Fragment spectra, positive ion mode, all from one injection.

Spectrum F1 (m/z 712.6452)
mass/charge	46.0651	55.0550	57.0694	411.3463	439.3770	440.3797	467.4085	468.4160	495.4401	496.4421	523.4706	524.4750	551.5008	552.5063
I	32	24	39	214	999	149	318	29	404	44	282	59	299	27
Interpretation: [M+NH4]+ of TG 40:0, C43H82O6 (rule-based lipid annotation). Observed at 73.7 min.

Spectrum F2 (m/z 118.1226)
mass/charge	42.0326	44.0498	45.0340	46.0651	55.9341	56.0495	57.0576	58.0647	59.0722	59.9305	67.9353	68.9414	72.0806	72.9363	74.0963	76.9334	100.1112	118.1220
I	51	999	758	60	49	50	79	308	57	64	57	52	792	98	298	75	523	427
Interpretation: [M+H]+ of N,N-Diethylethanolamine (C6H15NO); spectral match. C(O)CN(CC)CC. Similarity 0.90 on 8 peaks. Observed at 74.0 min.

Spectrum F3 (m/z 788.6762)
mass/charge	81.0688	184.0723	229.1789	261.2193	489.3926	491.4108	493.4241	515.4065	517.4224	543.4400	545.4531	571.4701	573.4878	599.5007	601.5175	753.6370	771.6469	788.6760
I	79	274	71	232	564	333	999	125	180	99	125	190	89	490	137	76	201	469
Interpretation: triacylglycerol; TG 46:4; C49H86O6; [M+NH4]+. Observed at 74.2 min.

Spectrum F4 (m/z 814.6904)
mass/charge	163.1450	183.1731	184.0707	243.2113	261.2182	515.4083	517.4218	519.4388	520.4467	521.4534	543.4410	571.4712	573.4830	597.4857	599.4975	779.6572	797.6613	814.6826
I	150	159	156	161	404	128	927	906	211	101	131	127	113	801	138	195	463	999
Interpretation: [M+NH4]+ of TG 48:5, C51H88O6 (rule-based lipid annotation). Only the total of carbons and double bonds is known. Observed at 75.9 min.

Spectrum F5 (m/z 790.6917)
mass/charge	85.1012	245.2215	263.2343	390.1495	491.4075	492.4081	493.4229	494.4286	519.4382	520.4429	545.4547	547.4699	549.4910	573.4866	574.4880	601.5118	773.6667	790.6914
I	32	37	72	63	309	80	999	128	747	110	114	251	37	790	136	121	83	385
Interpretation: Lipid: TG 46:3 (C49H88O6, [M+NH4]+). Observed at 77.2 min.

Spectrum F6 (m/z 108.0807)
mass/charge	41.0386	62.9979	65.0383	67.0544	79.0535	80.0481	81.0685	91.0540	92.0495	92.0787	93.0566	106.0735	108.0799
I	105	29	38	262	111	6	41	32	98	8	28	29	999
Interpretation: Fragment formulas: 92.0495 C6H6N+, 79.0535 C6H7+, 67.0544 C5H7+, 65.0383 C5H5+, 41.0386 C3H5+. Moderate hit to 2,6-Dimethylpyridine, Cc1cccc(C)n1; C7H9N as [M+H]+. The formula is firmer than the structure. The isomer 3,5-Dimethylpyridine (Cc1cncc(C)c1) fits about as well. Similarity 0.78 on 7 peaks. Observed at 77.4 min.

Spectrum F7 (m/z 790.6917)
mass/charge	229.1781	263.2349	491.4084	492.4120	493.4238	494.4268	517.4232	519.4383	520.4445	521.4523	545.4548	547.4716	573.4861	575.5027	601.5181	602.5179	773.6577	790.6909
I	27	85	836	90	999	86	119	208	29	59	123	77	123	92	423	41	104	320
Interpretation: Level 3: TG 46:3 | C49H88O6 | [M+NH4]+. Observed at 77.8 min.

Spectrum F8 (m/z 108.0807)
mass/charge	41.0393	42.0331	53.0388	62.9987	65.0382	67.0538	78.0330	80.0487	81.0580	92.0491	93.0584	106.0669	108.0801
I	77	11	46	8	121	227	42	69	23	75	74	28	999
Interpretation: Fragment formulas: 92.0491 C6H6N+, 80.0487 C5H6N+, 67.0538 C5H7+, 65.0382 C5H5+, 42.0331 C2H4N+, 41.0393 C3H5+. [M+H]+ of 2,6-Dimethylpyridine (C7H9N); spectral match. Cc1cccc(C)n1. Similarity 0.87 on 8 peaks. Observed at 78.5 min.

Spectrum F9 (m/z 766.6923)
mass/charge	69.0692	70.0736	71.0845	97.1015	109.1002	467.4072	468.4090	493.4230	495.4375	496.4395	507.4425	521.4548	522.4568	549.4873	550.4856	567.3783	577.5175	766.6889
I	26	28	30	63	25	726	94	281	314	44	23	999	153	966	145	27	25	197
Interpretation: Lipid: TG 44:1 (C47H88O6, [M+NH4]+). Observed at 80.1 min.

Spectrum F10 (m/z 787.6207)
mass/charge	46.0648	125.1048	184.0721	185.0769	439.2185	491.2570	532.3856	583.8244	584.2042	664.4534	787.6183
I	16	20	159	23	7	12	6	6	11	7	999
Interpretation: No confident match or formula. Observed at 80.3 min.

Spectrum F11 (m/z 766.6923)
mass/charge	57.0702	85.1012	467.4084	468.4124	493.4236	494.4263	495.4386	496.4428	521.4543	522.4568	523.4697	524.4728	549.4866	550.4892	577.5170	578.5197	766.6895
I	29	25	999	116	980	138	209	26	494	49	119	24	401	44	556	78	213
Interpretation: Fragments: 577.5170 C37H69O4+, 493.4236 C31H57O4+, 467.4084 C29H55O4+. triacylglycerol; TG 44:1; C47H88O6; [M+NH4]+. Observed at 80.7 min.

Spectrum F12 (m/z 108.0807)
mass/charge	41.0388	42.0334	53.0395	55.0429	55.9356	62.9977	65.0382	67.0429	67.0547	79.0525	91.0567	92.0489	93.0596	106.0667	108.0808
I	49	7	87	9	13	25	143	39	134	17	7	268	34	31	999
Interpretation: Fragments: 92.0489 C6H6N+, 65.0382 C5H5+. Ion formula C7H10N+; adduct and structure open. Estimated probability 1.00. Observed at 81.1 min.

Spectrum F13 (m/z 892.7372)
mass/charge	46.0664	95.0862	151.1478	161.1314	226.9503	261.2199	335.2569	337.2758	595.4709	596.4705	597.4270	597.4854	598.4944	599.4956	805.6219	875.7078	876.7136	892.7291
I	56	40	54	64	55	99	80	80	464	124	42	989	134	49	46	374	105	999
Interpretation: [M+NH4]+ of TG 54:8, C57H94O6 (rule-based lipid annotation). Observed at 81.3 min.

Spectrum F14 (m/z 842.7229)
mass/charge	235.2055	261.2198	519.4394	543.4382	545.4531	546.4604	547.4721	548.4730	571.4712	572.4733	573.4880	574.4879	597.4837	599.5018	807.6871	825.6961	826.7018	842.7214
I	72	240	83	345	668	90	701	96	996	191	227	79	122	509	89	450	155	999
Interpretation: Level 3: TG 50:5 | C53H92O6 | [M+NH4]+. Observed at 81.6 min.

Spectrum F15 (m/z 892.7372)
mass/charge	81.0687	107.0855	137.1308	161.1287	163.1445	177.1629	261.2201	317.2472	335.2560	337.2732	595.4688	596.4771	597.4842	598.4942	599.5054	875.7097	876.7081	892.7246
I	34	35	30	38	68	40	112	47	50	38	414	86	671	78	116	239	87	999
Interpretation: Level 3: TG 54:8 | C57H94O6 | [M+NH4]+. Observed at 81.9 min.

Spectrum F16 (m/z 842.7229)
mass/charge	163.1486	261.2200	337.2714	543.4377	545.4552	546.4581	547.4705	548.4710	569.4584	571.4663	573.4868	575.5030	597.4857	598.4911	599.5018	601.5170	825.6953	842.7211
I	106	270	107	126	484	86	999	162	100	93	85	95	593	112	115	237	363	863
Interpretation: Lipid: TG 50:5 (C53H92O6, [M+NH4]+). Observed at 82.7 min.

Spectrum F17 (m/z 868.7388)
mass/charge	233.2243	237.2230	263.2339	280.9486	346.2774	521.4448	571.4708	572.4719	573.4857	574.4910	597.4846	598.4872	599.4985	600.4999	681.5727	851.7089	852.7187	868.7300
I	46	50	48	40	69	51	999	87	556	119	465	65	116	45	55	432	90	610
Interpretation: Lipid: TG 52:6 (C55H94O6, [M+NH4]+). Observed at 83.6 min.

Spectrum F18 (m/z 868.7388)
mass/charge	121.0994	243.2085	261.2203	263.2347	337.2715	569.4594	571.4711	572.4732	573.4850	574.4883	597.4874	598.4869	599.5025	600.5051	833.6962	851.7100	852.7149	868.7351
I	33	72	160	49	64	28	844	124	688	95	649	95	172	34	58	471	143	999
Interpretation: Level 3: TG 52:6 | C55H94O6 | [M+NH4]+. Observed at 84.2 min.

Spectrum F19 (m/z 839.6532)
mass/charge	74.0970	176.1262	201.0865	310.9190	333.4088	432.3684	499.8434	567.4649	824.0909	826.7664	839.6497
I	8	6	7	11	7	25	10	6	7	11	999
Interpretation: No annotation. Observed at 84.3 min.

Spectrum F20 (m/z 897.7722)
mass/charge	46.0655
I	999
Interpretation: No annotation. Observed at 86.1 min.

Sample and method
Sample origin: Homo sapiens
MS platform: 6545 Q-TOF LC/MS
Dataset: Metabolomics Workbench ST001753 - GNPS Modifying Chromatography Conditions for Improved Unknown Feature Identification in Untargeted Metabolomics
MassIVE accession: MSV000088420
